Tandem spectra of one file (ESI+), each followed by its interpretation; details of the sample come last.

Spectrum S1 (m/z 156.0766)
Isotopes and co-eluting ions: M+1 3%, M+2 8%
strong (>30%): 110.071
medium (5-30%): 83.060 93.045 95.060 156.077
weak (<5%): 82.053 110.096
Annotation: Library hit: histidine; C6H9N3O2; [M+H]+; NC(Cc1cnc[nH]1)C(=O)O. Stereochemistry is not determined. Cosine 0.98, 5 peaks. Retention time: 14.1 min. Collision energy 50.
Fragment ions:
83.060 C4H7N2+ (piece *Cc1cnc[nH]1)
93.045 C5H5N2+ loss of CH5NO2
95.060 C5H7N2+ loss of CH3NO2
110.071 C5H8N3+ histidine immonium
156.077 C6H10N3O2+ (precursor)

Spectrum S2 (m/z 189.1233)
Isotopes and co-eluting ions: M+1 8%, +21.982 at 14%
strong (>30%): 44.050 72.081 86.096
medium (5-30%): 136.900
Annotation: Ion formula C8H17N2O3+; adduct and structure open. Class: Carboxylic acids and derivatives. Possibly formed in the source. Confidence 1.00. Retention time: 14.1 min. Collision energy 50.
Fragment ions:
44.050 C2H6N+
72.081 C4H10N+
86.096 C5H12N+

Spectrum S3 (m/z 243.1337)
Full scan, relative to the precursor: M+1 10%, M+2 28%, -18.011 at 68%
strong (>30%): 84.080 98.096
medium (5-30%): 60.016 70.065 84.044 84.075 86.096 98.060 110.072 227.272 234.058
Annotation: Ion formula C11H19N2O4+; adduct and structure open. Confidence 0.99. Retention time: 14.1 min. Collision energy 50.
Fragment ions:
70.065 C4H8N+
84.044 C4H6NO+
84.080 C5H10N+
86.096 C5H12N+
98.060 C5H8NO+
98.096 C6H12N+

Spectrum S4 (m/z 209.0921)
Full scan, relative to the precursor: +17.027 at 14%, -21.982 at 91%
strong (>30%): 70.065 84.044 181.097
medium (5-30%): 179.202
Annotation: Ion formula C10H13N2O3+; adduct and structure open. Confidence 1.00. Retention time: 14.1 min. Collision energy 50.
Fragment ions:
70.065 C4H8N+
84.044 C4H6NO+
181.097 C9H13N2O2+ loss of CO
Structure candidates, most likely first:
1,7-diazatricyclo[7.3.0.03,7]dodecane-2,6,8-trione, O=C1C2CCC(=O)N2C(=O)C2CCCN12 as [M+H]+ 21%
Cyclo(Pro-Glu), O=C(O)CCC1NC(=O)C2CCCN2C1=O as [M+H-H2O]+ 10%
PyroGlu-Pro, O=C1CCC(C(=O)N2CCCC2C(=O)O)N1 as [M+H-H2O]+ 6%
other 63%

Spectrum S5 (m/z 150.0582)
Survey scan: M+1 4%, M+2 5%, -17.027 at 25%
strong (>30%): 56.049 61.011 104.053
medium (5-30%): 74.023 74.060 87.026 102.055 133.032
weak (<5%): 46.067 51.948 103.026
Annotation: [M+H]+, C5H11NO2S, CSCCC(N)C(=O)O, Methionine [level 2] Stereochemistry is not determined. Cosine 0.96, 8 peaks. Retention time: 14.1 min. Collision energy 50.
Fragment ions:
56.049 C3H6N+ loss of C2H6O2S
61.011 C2H5S+ loss of C3H7NO2
74.023 C2H4NO2+ loss of C3H8S
74.060 C3H8NO+ loss of C2H4OS
87.026 C4H7S+ loss of CH5NO2
102.055 C4H8NO2+ loss of CH4S
104.053 C4H10NS+ loss of CH2O2
133.032 C5H9O2S+ loss of NH3

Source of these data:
Sample origin: Escherichia coli
Instrument: Thermo Orbitrap Exploris 240
Run details: material: culture supernatant; strain: clinical isolate; dose: 4x MIC; time: 4 h
Study: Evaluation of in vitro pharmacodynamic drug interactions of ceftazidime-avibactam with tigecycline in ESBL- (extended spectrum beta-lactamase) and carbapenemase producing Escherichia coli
